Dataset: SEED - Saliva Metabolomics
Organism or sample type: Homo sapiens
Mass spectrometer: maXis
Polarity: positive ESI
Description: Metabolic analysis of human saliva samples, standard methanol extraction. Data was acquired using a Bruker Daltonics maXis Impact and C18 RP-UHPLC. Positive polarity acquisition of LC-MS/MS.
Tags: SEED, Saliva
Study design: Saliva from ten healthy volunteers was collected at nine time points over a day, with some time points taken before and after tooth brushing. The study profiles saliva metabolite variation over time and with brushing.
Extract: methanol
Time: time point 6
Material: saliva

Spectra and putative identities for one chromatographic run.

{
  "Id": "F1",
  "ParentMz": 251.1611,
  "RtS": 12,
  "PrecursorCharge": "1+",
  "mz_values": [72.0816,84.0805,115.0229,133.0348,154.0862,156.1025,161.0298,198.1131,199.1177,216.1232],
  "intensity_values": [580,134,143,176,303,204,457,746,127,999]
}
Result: Likely formula C10H22N2O5 ([M+H]+, ion C10H23N2O5+). Estimated probability 0.94.
Structure candidates for C10H22N2O5 [M+H]+, most likely first: NCCCCNCC(=O)C(O)C(O)C(O)CO (in silico), p=0.10 | NCCCCNCC1(O)OCC(O)C(O)C1O (in silico), p=0.06 | NCCCCNC(C=O)C(O)C(O)C(O)CO (in silico), p=0.04 | not listed, p=0.80
Peaks: 72.0816 C4H10N+ | 84.0805 C5H10N+ | 154.0862 C8H12NO2+ | 156.1025 C8H14NO2+ | 198.1131 C10H16NO3+ | 216.1232 C10H18NO4+

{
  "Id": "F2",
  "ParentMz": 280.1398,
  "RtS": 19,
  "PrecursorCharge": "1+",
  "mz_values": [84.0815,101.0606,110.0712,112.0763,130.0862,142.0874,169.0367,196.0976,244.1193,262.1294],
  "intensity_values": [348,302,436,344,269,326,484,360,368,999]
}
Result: Likely formula C11H21NO7 ([M+H]+, ion C11H22NO7+). Estimated probability 0.95.
Peaks: 84.0815 C5H10N+ | 101.0606 C5H9O2+ | 112.0763 C6H10NO+ | 130.0862 C6H12NO2+ | 142.0874 C7H12NO2+ | 169.0367 C4H9O7+ | 196.0976 C10H14NO3+ | 244.1193 C11H18NO5+ | 262.1294 C11H20NO6+

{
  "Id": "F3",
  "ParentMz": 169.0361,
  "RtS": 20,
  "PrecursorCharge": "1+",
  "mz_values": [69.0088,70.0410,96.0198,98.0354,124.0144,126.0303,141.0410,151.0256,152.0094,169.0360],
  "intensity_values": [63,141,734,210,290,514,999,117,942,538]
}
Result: Level 2: Uric acid | C5H4N4O3 | [M+H]+ | O=c1[nH]c(=O)c2[nH]c(=O)[nH]c2[nH]1.
Peaks: 69.0088 C2HN2O+ | 96.0198 C3H2N3O+ | 98.0354 C3H4N3O+ | 124.0144 C4H2N3O2+ | 126.0303 C4H4N3O2+ | 141.0410 C4H5N4O2+ | 151.0256 C5H3N4O2+ | 169.0360 precursor

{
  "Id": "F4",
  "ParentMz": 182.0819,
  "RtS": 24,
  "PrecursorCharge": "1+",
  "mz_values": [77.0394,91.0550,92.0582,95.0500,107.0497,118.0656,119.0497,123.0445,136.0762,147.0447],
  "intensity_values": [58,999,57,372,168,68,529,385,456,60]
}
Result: [M+H]+ of Tyrosine (C9H11NO3); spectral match. NC(Cc1ccc(O)cc1)C(=O)O.
Peaks: 77.0394 C6H5+ phenyl | 91.0550 C7H7+ benzyl/tropylium | 95.0500 C6H7O+ (*c1ccc(O)cc1) | 107.0497 C7H7O+ hydroxybenzyl | 118.0656 C8H8N+ | 119.0497 C8H7O+ | 123.0445 C7H7O2+ | 136.0762 C8H10NO+ tyrosine immonium | 147.0447 C9H7O2+

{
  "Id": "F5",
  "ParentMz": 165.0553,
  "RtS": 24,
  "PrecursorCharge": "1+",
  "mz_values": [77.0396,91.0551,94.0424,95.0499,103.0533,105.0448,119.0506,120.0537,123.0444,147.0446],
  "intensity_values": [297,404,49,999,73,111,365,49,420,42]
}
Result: Level 3: related to the [M+H-H2O]+ ion of Tropic acid, O=C(O)C(CO)c1ccccc1, with +O (+15.9949 Da). (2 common, 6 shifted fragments) That gives C9H9O3+. Treat the relationship as a lead only.
Peaks: 77.0396 C6H5+ | 91.0551 C7H7+ | 95.0499 C6H7O+ | 103.0533 C8H7+ | 119.0506 C8H7O+ | 123.0444 C7H7O2+ | 147.0446 C9H7O2+
